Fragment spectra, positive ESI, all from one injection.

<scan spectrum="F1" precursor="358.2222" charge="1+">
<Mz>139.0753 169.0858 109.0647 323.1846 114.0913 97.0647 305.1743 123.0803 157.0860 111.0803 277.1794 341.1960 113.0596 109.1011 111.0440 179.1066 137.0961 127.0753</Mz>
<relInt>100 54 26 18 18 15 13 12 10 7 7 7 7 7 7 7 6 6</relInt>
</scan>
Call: The ion is C18H32NO6+. (p = 1.00). RT = 7.2 min.
Annotated peaks: m/z 341.1960 C18H29O6+; m/z 323.1846 C18H27O5+; m/z 305.1743 C18H25O4+; m/z 277.1794 C17H25O3+; m/z 179.1066 C11H15O2+; m/z 169.0858 C9H13O3+; m/z 157.0860 C8H13O3+; m/z 139.0753 C8H11O2+; m/z 127.0753 C7H11O2+; m/z 113.0596 C6H9O2+; m/z 111.0803 C7H11O+; m/z 111.0440 C6H7O2+; m/z 109.1011 C8H13+; m/z 109.0647 C7H9O+; m/z 97.0647 C6H9O+

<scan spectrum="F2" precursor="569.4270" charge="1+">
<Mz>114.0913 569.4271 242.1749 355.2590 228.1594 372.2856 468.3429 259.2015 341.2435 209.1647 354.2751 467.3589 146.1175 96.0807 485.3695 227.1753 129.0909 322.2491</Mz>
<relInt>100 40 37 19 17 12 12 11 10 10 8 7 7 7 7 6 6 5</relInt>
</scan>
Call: Ion C30H57N4O6+, likely [M+H]+ of C30H56N4O6; structure open. Class: Fatty Acyls. (p = 0.99). RT = 7.0 min.
Candidates for C30H56N4O6 [M+H]+, with the chance of each: CCCCC(=O)NCCCCCC(=O)NCCCCCC(=O)NCCCCCC(=O)NCCCCCC(=O)OC (in silico), p=14%; not listed, p=86%
Annotated peaks: m/z 569.4271 C30H57N4O6+ (precursor); m/z 485.3695 C25H49N4O5+; m/z 468.3429 C25H46N3O5+; m/z 467.3589 C25H47N4O4+; m/z 372.2856 C19H38N3O4+; m/z 355.2590 C19H35N2O4+; m/z 354.2751 C19H36N3O3+; m/z 341.2435 C18H33N2O4+; m/z 322.2491 C18H32N3O2+; m/z 259.2015 C13H27N2O3+; m/z 242.1749 C13H24NO3+; m/z 228.1594 C12H22NO3+; m/z 227.1753 C12H23N2O2+; m/z 209.1647 C12H21N2O+; m/z 146.1175 C7H16NO2+; m/z 129.0909 C7H13O2+; m/z 114.0913 C6H12NO+; m/z 96.0807 C6H10N+

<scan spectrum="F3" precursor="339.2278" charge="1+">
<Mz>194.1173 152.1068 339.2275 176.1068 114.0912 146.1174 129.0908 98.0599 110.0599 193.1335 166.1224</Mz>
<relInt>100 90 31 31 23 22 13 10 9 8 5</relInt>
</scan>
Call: The ion is C18H31N2O4+. Class: Fatty Acyls. (p = 0.99). RT = 6.3 min.
Annotated peaks: m/z 339.2275 C18H31N2O4+ (precursor); m/z 194.1173 C11H16NO2+; m/z 193.1335 C11H17N2O+; m/z 176.1068 C11H14NO+; m/z 166.1224 C10H16NO+; m/z 152.1068 C9H14NO+; m/z 146.1174 C7H16NO2+; m/z 129.0908 C7H13O2+; m/z 114.0912 C6H12NO+; m/z 110.0599 C6H8NO+; m/z 98.0599 C5H8NO+

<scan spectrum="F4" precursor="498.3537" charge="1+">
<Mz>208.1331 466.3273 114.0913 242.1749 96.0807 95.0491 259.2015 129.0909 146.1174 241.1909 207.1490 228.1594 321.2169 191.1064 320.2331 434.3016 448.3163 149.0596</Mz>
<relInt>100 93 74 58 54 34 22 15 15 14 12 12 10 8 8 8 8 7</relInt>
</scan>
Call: Ion C26H48N3O6+, likely [M+H]+ of C26H47N3O6; structure open. Class: Fatty Acyls. (p = 0.92). RT = 6.6 min.
Annotated peaks: m/z 466.3273 C25H44N3O5+; m/z 448.3163 C25H42N3O4+; m/z 434.3016 C24H40N3O4+; m/z 321.2169 C18H29N2O3+; m/z 320.2331 C18H30N3O2+; m/z 259.2015 C13H27N2O3+; m/z 242.1749 C13H24NO3+; m/z 241.1909 C13H25N2O2+; m/z 228.1594 C12H22NO3+; m/z 208.1331 C12H18NO2+; m/z 207.1490 C12H19N2O+; m/z 191.1064 C12H15O2+; m/z 149.0596 C9H9O2+; m/z 146.1174 C7H16NO2+; m/z 129.0909 C7H13O2+; m/z 114.0913 C6H12NO+; m/z 96.0807 C6H10N+; m/z 95.0491 C6H7O+

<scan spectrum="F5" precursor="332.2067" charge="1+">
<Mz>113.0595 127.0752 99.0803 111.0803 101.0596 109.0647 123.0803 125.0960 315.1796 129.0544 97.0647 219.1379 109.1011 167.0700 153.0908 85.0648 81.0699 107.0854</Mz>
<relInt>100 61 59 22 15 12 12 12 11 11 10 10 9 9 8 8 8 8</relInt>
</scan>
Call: Ion C16H30NO6+, likely [M+NH4]+ of C16H26O6; structure open. (p = 0.96). RT = 7.3 min.
Annotated peaks: m/z 315.1796 C16H27O6+; m/z 219.1379 C14H19O2+; m/z 167.0700 C9H11O3+; m/z 153.0908 C9H13O2+; m/z 129.0544 C6H9O3+; m/z 127.0752 C7H11O2+; m/z 125.0960 C8H13O+; m/z 113.0595 C6H9O2+; m/z 111.0803 C7H11O+; m/z 109.1011 C8H13+; m/z 109.0647 C7H9O+; m/z 107.0854 C8H11+; m/z 101.0596 C5H9O2+; m/z 99.0803 C6H11O+; m/z 97.0647 C6H9O+; m/z 85.0648 C5H9O+; m/z 81.0699 C6H9+

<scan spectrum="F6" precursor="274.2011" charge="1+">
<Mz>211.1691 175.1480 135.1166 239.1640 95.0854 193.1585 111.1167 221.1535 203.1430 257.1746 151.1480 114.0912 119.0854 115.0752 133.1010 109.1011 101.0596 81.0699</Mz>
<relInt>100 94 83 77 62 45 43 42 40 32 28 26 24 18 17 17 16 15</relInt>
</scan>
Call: The ion is C14H28NO4+. (p = 1.00). RT = 7.1 min.
Annotated peaks: m/z 257.1746 C14H25O4+; m/z 239.1640 C14H23O3+; m/z 221.1535 C14H21O2+; m/z 211.1691 C13H23O2+; m/z 203.1430 C14H19O+; m/z 193.1585 C13H21O+; m/z 175.1480 C13H19+; m/z 151.1480 C11H19+; m/z 135.1166 C10H15+; m/z 133.1010 C10H13+; m/z 119.0854 C9H11+; m/z 115.0752 C6H11O2+; m/z 111.1167 C8H15+; m/z 109.1011 C8H13+; m/z 101.0596 C5H9O2+; m/z 95.0854 C7H11+; m/z 81.0699 C6H9+

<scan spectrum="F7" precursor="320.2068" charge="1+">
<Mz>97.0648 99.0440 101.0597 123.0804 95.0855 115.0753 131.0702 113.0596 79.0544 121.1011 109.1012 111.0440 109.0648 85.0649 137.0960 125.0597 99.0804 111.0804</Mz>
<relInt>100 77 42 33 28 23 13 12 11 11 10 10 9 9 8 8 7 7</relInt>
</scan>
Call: The ion is C15H30NO6+. (p = 0.97). RT = 6.6 min.
Annotated peaks: m/z 131.0702 C6H11O3+; m/z 125.0597 C7H9O2+; m/z 115.0753 C6H11O2+; m/z 113.0596 C6H9O2+; m/z 111.0804 C7H11O+; m/z 111.0440 C6H7O2+; m/z 109.1012 C8H13+; m/z 109.0648 C7H9O+; m/z 101.0597 C5H9O2+; m/z 99.0804 C6H11O+; m/z 99.0440 C5H7O2+; m/z 97.0648 C6H9O+; m/z 95.0855 C7H11+; m/z 85.0649 C5H9O+; m/z 79.0544 C6H7+

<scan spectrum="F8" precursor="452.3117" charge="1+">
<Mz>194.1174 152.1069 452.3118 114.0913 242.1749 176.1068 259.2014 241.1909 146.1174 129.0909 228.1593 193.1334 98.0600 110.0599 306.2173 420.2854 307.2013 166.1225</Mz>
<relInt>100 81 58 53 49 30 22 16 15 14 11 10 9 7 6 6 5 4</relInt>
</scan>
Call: Ion C24H42N3O5+, likely [M+H]+ of C24H41N3O5; structure open. (p = 0.93). RT = 6.5 min.
Annotated peaks: m/z 452.3118 C24H42N3O5+ (precursor); m/z 420.2854 C23H38N3O4+; m/z 307.2013 C17H27N2O3+; m/z 306.2173 C17H28N3O2+; m/z 259.2014 C13H27N2O3+; m/z 242.1749 C13H24NO3+; m/z 241.1909 C13H25N2O2+; m/z 228.1593 C12H22NO3+; m/z 194.1174 C11H16NO2+; m/z 193.1334 C11H17N2O+; m/z 176.1068 C11H14NO+; m/z 166.1225 C10H16NO+; m/z 152.1069 C9H14NO+; m/z 146.1174 C7H16NO2+; m/z 129.0909 C7H13O2+; m/z 114.0913 C6H12NO+; m/z 110.0599 C6H8NO+; m/z 98.0600 C5H8NO+

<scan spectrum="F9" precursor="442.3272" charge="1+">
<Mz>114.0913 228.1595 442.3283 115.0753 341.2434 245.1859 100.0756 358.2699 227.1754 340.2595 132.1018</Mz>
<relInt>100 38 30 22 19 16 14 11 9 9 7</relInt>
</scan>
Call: Ion C23H44N3O5+, likely [M+H]+ of C23H43N3O5; structure open. (p = 0.82). RT = 6.5 min.
Annotated peaks: m/z 442.3283 C23H44N3O5+ (precursor); m/z 358.2699 C18H36N3O4+; m/z 341.2434 C18H33N2O4+; m/z 340.2595 C18H34N3O3+; m/z 245.1859 C12H25N2O3+; m/z 228.1595 C12H22NO3+; m/z 227.1754 C12H23N2O2+; m/z 132.1018 C6H14NO2+; m/z 115.0753 C6H11O2+; m/z 114.0913 C6H12NO+; m/z 100.0756 C5H10NO+

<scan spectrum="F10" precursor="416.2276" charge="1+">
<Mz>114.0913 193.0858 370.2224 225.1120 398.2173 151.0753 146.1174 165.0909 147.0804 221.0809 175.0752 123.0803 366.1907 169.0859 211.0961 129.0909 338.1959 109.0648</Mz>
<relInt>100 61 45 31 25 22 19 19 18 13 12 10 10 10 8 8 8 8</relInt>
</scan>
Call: The ion is C20H34NO8+. (p = 0.96). RT = 6.4 min.
Annotated peaks: m/z 398.2173 C20H32NO7+; m/z 370.2224 C19H32NO6+; m/z 366.1907 C19H28NO6+; m/z 338.1959 C18H28NO5+; m/z 225.1120 C12H17O4+; m/z 221.0809 C12H13O4+; m/z 211.0961 C11H15O4+; m/z 193.0858 C11H13O3+; m/z 175.0752 C11H11O2+; m/z 169.0859 C9H13O3+; m/z 165.0909 C10H13O2+; m/z 151.0753 C9H11O2+; m/z 147.0804 C10H11O+; m/z 146.1174 C7H16NO2+; m/z 129.0909 C7H13O2+; m/z 114.0913 C6H12NO+; m/z 109.0648 C7H9O+

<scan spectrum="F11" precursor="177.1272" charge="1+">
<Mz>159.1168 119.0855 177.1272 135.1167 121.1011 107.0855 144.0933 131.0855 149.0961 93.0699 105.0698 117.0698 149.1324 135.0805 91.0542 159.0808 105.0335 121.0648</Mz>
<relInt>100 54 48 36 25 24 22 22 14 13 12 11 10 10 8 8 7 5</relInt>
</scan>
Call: The ion is C12H17O+. (p = 1.00). RT = 6.9 min.
Annotated peaks: m/z 177.1272 C12H17O+ (precursor); m/z 159.1168 C12H15+; m/z 149.1324 C11H17+; m/z 149.0961 C10H13O+; m/z 144.0933 C11H12+•; m/z 135.1167 C10H15+; m/z 135.0805 C9H11O+; m/z 131.0855 C10H11+; m/z 121.0648 C8H9O+; m/z 119.0855 C9H11+; m/z 117.0698 C9H9+; m/z 107.0855 C8H11+; m/z 105.0698 C8H9+; m/z 105.0335 C7H5O+; m/z 93.0699 C7H9+; m/z 91.0542 C7H7+

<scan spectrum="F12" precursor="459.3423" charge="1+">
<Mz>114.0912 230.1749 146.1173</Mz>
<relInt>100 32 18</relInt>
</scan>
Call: The ion is C24H47N2O6+. (p = 0.99). RT = 6.8 min.
Candidates for C12H23NO3 [2M+H]+, with the chance of each: 6-(hexanoylamino)hexanoic acid, CCCCCC(=O)NCCCCCC(=O)O, p=29%; methyl 6-(pentanoylamino)hexanoate, CCCCC(=O)NCCCCCC(=O)OC, p=8%; 6-(4-methylpentanoylamino)hexanoic acid, CC(C)CCC(=O)NCCCCCC(=O)O, p=6%; 6-(3-methylpentanoylamino)hexanoic acid, CCC(C)CC(=O)NCCCCCC(=O)O, p=5%; not listed, p=52%
Annotated peaks: m/z 230.1749 C12H24NO3+; m/z 146.1173 C7H16NO2+; m/z 114.0912 C6H12NO+

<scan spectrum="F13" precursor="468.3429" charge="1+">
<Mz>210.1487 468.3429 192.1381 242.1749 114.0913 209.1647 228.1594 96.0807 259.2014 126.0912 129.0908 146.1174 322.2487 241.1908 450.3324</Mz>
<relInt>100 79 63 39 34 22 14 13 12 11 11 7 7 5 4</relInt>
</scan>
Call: Best ion formula, uncertain: C25H46N3O5+. (p = 0.89). RT = 6.9 min.
Annotated peaks: m/z 468.3429 C25H46N3O5+ (precursor); m/z 450.3324 C25H44N3O4+; m/z 322.2487 C18H32N3O2+; m/z 259.2014 C13H27N2O3+; m/z 242.1749 C13H24NO3+; m/z 241.1908 C13H25N2O2+; m/z 228.1594 C12H22NO3+; m/z 210.1487 C12H20NO2+; m/z 209.1647 C12H21N2O+; m/z 192.1381 C12H18NO+; m/z 146.1174 C7H16NO2+; m/z 129.0908 C7H13O2+; m/z 126.0912 C7H12NO+; m/z 114.0913 C6H12NO+; m/z 96.0807 C6H10N+

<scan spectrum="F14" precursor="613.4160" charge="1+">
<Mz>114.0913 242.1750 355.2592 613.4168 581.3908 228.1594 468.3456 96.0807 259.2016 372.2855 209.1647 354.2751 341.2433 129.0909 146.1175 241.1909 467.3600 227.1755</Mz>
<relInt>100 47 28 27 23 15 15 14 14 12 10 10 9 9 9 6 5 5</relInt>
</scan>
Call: Ion C31H57N4O8+, likely [M+H]+ of C31H56N4O8; structure open. Class: Fatty Acyls. (p = 0.97). RT = 6.4 min.
Annotated peaks: m/z 613.4168 C31H57N4O8+ (precursor); m/z 581.3908 C30H53N4O7+; m/z 467.3600 C25H47N4O4+; m/z 372.2855 C19H38N3O4+; m/z 355.2592 C19H35N2O4+; m/z 354.2751 C19H36N3O3+; m/z 341.2433 C18H33N2O4+; m/z 259.2016 C13H27N2O3+; m/z 242.1750 C13H24NO3+; m/z 241.1909 C13H25N2O2+; m/z 228.1594 C12H22NO3+; m/z 227.1755 C12H23N2O2+; m/z 209.1647 C12H21N2O+; m/z 146.1175 C7H16NO2+; m/z 129.0909 C7H13O2+; m/z 114.0913 C6H12NO+; m/z 96.0807 C6H10N+

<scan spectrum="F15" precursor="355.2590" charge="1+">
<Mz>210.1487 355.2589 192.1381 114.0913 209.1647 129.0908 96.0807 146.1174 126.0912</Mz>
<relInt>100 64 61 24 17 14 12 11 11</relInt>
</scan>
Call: The ion is C19H35N2O4+. (p = 0.99). RT = 6.9 min.
Annotated peaks: m/z 355.2589 C19H35N2O4+ (precursor); m/z 210.1487 C12H20NO2+; m/z 209.1647 C12H21N2O+; m/z 192.1381 C12H18NO+; m/z 146.1174 C7H16NO2+; m/z 129.0908 C7H13O2+; m/z 126.0912 C7H12NO+; m/z 114.0913 C6H12NO+; m/z 96.0807 C6H10N+

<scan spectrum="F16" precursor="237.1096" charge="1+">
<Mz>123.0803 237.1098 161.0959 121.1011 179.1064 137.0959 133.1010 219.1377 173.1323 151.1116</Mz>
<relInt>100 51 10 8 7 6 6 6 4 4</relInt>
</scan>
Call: Ion C11H18NaO4+, likely [M+Na]+ of C11H18O4; structure open. Another ion of the same compound would help confirm this. (p = 0.91). RT = 6.6 min.
Annotated peaks: m/z 237.1098 C11H18NaO4+ (precursor); m/z 179.1064 C11H15O2+; m/z 161.0959 C11H13O+; m/z 151.1116 C10H15O+; m/z 133.1010 C10H13+

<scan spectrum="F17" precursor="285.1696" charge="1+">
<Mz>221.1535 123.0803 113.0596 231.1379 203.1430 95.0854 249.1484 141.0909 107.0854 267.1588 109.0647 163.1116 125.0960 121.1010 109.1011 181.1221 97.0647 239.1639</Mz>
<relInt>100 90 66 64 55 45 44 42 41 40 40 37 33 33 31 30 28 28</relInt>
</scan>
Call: The ion is C15H25O5+. (p = 1.00). RT = 6.4 min.
Annotated peaks: m/z 267.1588 C15H23O4+; m/z 249.1484 C15H21O3+; m/z 239.1639 C14H23O3+; m/z 231.1379 C15H19O2+; m/z 221.1535 C14H21O2+; m/z 203.1430 C14H19O+; m/z 181.1221 C11H17O2+; m/z 163.1116 C11H15O+; m/z 141.0909 C8H13O2+; m/z 125.0960 C8H13O+; m/z 113.0596 C6H9O2+; m/z 109.1011 C8H13+; m/z 109.0647 C7H9O+; m/z 107.0854 C8H11+; m/z 97.0647 C6H9O+; m/z 95.0854 C7H11+

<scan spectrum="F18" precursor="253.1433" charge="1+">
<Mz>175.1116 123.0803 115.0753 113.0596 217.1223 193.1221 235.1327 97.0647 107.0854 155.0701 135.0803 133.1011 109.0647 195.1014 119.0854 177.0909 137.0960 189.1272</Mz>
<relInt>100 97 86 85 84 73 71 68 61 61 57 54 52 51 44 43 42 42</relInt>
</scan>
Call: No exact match. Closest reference: artemisinin, CC1CCC2C(C)C(=O)OC3OC4(C)CCC1C32OO4 ([M+H-H2O]+ 265.1434), shifted by -12.0000 (-C). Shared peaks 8, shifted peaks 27. Ion formula C14H21O4+. The scaffold is a hypothesis. RT = 6.8 min.
Annotated peaks: m/z 235.1327 C14H19O3+; m/z 217.1223 C14H17O2+; m/z 195.1014 C11H15O3+; m/z 193.1221 C12H17O2+; m/z 189.1272 C13H17O+; m/z 177.0909 C11H13O2+; m/z 175.1116 C12H15O+; m/z 135.0803 C9H11O+; m/z 133.1011 C10H13+; m/z 119.0854 C9H11+; m/z 113.0596 C6H9O2+; m/z 109.0647 C7H9O+; m/z 107.0854 C8H11+; m/z 97.0647 C6H9O+

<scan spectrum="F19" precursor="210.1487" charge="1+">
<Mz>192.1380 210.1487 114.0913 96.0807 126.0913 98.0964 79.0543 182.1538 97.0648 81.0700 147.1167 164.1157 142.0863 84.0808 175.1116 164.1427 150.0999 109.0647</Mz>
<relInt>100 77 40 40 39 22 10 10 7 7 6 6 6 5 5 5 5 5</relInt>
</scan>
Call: The ion is C12H20NO2+. (p = 1.00). RT = 7.0 min.
Annotated peaks: m/z 210.1487 C12H20NO2+ (precursor); m/z 192.1380 C12H18NO+; m/z 182.1538 C11H20NO+; m/z 175.1116 C12H15O+; m/z 164.1427 C11H18N+; m/z 147.1167 C11H15+; m/z 142.0863 C7H12NO2+; m/z 126.0913 C7H12NO+; m/z 114.0913 C6H12NO+; m/z 109.0647 C7H9O+; m/z 98.0964 C6H12N+; m/z 97.0648 C6H9O+; m/z 96.0807 C6H10N+; m/z 84.0808 C5H10N+; m/z 81.0700 C6H9+; m/z 79.0543 C6H7+

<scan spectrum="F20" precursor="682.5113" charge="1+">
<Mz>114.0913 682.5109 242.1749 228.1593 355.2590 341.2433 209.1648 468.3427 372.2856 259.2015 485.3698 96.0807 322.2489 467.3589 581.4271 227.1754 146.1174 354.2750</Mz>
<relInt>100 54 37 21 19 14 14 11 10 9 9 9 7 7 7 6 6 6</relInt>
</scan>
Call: Ion C36H68N5O7+, likely [M+H]+ of C36H67N5O7; structure open. Class: Fatty Acyls. (p = 0.95). RT = 7.1 min.
Annotated peaks: m/z 682.5109 C36H68N5O7+ (precursor); m/z 581.4271 C31H57N4O6+; m/z 485.3698 C25H49N4O5+; m/z 468.3427 C25H46N3O5+; m/z 467.3589 C25H47N4O4+; m/z 372.2856 C19H38N3O4+; m/z 355.2590 C19H35N2O4+; m/z 354.2750 C19H36N3O3+; m/z 341.2433 C18H33N2O4+; m/z 322.2489 C18H32N3O2+; m/z 259.2015 C13H27N2O3+; m/z 242.1749 C13H24NO3+; m/z 228.1593 C12H22NO3+; m/z 227.1754 C12H23N2O2+; m/z 209.1648 C12H21N2O+; m/z 146.1174 C7H16NO2+; m/z 114.0913 C6H12NO+; m/z 96.0807 C6H10N+

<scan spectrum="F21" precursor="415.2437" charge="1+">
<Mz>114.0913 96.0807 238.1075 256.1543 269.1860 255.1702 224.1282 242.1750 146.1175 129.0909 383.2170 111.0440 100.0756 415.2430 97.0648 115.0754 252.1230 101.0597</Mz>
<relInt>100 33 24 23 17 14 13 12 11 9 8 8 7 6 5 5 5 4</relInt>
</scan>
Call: Ion C20H35N2O7+, likely [M+H]+ of C20H34N2O7; structure open. Class: Carboxylic acids and derivatives. (p = 0.96). RT = 7.0 min.
Annotated peaks: m/z 415.2430 C20H35N2O7+ (precursor); m/z 383.2170 C19H31N2O6+; m/z 269.1860 C14H25N2O3+; m/z 256.1543 C13H22NO4+; m/z 255.1702 C13H23N2O3+; m/z 252.1230 C13H18NO4+; m/z 242.1750 C13H24NO3+; m/z 238.1075 C12H16NO4+; m/z 224.1282 C12H18NO3+; m/z 146.1175 C7H16NO2+; m/z 129.0909 C7H13O2+; m/z 115.0754 C6H11O2+; m/z 114.0913 C6H12NO+; m/z 111.0440 C6H7O2+; m/z 101.0597 C5H9O2+; m/z 100.0756 C5H10NO+; m/z 97.0648 C6H9O+; m/z 96.0807 C6H10N+

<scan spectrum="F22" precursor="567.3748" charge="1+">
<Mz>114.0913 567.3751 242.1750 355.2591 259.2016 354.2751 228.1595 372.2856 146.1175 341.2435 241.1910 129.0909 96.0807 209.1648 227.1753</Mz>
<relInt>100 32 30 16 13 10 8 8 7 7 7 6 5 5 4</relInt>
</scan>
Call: Best ion formula, uncertain: C29H51N4O7+. (p = 0.55). RT = 6.3 min.
Annotated peaks: m/z 567.3751 C29H51N4O7+ (precursor); m/z 372.2856 C19H38N3O4+; m/z 355.2591 C19H35N2O4+; m/z 354.2751 C19H36N3O3+; m/z 341.2435 C18H33N2O4+; m/z 259.2016 C13H27N2O3+; m/z 242.1750 C13H24NO3+; m/z 241.1910 C13H25N2O2+; m/z 228.1595 C12H22NO3+; m/z 227.1753 C12H23N2O2+; m/z 209.1648 C12H21N2O+; m/z 146.1175 C7H16NO2+; m/z 129.0909 C7H13O2+; m/z 114.0913 C6H12NO+; m/z 96.0807 C6H10N+

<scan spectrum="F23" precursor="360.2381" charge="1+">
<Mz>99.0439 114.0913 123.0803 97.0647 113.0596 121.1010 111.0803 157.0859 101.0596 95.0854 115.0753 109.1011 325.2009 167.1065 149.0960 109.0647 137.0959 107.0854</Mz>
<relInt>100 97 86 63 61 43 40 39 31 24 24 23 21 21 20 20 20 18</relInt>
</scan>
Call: The ion is C18H34NO6+. (p = 0.93). RT = 7.2 min.
Annotated peaks: m/z 325.2009 C18H29O5+; m/z 167.1065 C10H15O2+; m/z 157.0859 C8H13O3+; m/z 149.0960 C10H13O+; m/z 115.0753 C6H11O2+; m/z 113.0596 C6H9O2+; m/z 111.0803 C7H11O+; m/z 109.1011 C8H13+; m/z 109.0647 C7H9O+; m/z 107.0854 C8H11+; m/z 101.0596 C5H9O2+; m/z 99.0439 C5H7O2+; m/z 97.0647 C6H9O+; m/z 95.0854 C7H11+

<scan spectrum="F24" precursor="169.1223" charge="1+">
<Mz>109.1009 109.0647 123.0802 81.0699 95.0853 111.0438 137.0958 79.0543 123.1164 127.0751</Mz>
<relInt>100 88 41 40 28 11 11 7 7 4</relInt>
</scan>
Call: The ion is C10H17O2+. (p = 1.00). RT = 6.6 min.
Annotated peaks: m/z 127.0751 C7H11O2+; m/z 123.1164 C9H15+; m/z 111.0438 C6H7O2+; m/z 109.1009 C8H13+; m/z 109.0647 C7H9O+; m/z 95.0853 C7H11+; m/z 81.0699 C6H9+; m/z 79.0543 C6H7+

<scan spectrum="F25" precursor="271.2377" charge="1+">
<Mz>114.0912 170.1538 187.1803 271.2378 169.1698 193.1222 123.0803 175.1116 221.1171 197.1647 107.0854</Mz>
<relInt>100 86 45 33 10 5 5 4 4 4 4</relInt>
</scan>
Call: Ion C15H31N2O2+, likely [M+H]+ of C15H30N2O2; structure open. (p = 0.95). RT = 6.8 min.
Candidates for C15H30N2O2 [M+H]+, with the chance of each: CC(C)CNC(=O)CCCCCNC(=O)CC(C)C (in silico), p=8%; CCCCNC(=O)CCCCCNC(=O)CCCC (in silico), p=4%; not listed, p=88%
Annotated peaks: m/z 271.2378 C15H31N2O2+ (precursor); m/z 197.1647 C11H21N2O+; m/z 187.1803 C10H23N2O+; m/z 170.1538 C10H20NO+; m/z 169.1698 C10H21N2+; m/z 114.0912 C6H12NO+; m/z 107.0854 C8H11+

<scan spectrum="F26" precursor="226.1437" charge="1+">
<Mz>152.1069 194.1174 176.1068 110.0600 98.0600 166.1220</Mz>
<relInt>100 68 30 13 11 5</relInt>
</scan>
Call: Ion C12H20NO3+, likely [M+H]+ of C12H19NO3; structure open. (p = 0.88). RT = 6.9 min.
Annotated peaks: m/z 194.1174 C11H16NO2+; m/z 176.1068 C11H14NO+; m/z 166.1220 C10H16NO+; m/z 152.1069 C9H14NO+; m/z 110.0600 C6H8NO+; m/z 98.0600 C5H8NO+

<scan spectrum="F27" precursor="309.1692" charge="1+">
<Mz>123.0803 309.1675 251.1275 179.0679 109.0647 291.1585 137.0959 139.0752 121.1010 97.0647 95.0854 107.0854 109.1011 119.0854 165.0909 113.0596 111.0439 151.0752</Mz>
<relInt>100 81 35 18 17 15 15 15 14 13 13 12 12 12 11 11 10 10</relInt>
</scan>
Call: Unassigned. RT = 7.3 min

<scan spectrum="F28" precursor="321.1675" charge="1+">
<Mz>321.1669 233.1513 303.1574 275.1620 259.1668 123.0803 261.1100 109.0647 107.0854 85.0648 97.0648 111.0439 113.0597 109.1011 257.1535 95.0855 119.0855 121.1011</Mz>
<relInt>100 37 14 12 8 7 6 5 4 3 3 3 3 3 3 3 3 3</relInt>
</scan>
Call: Ion C16H26NaO5+, likely [M+Na]+ of C16H26O5; structure open. (p = 0.94). RT = 7.3 min.
Candidates for C16H26O5 [M+Na]+, with the chance of each: CC1CCC2(C)C(C)C(O)OC3OC4(C)CCC1C32OO4, p=13%; CC1CCC2C(C)C(O)OC3OC4(C)CCC1C32COO4, p=7%; CC1CCC2C(C)C(O)OC3OC4(C)CCCC1C32OO4, p=3%; not listed, p=77%
Annotated peaks: m/z 321.1669 C16H26NaO5+ (precursor); m/z 303.1574 C16H24NaO4+; m/z 275.1620 C15H24NaO3+; m/z 261.1100 C13H18NaO4+; m/z 259.1668 C15H24NaO2+; m/z 233.1513 C13H22NaO2+; m/z 119.0855 C9H11+; m/z 113.0597 C6H9O2+; m/z 111.0439 C6H7O2+; m/z 109.1011 C8H13+; m/z 109.0647 C7H9O+; m/z 107.0854 C8H11+; m/z 97.0648 C6H9O+; m/z 95.0855 C7H11+; m/z 85.0648 C5H9O+

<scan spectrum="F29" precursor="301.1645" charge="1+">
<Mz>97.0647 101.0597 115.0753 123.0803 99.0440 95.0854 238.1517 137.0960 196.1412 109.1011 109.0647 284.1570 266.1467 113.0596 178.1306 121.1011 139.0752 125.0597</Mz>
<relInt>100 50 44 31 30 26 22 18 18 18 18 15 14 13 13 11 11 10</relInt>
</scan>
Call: The ion is C15H25O6+. (p = 1.00). RT = 6.3 min.
Annotated peaks: m/z 139.0752 C8H11O2+; m/z 125.0597 C7H9O2+; m/z 115.0753 C6H11O2+; m/z 113.0596 C6H9O2+; m/z 109.1011 C8H13+; m/z 109.0647 C7H9O+; m/z 101.0597 C5H9O2+; m/z 99.0440 C5H7O2+; m/z 97.0647 C6H9O+; m/z 95.0854 C7H11+

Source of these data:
Source given for the study: environmental samples
Mass spectrometer: Q Exactive
Study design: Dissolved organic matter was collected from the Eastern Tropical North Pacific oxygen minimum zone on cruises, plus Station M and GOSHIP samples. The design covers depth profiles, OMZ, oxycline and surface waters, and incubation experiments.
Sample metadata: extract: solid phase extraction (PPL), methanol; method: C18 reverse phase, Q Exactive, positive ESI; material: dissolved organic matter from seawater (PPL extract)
Dataset: Lab ETNP 2017 and 2018
MassIVE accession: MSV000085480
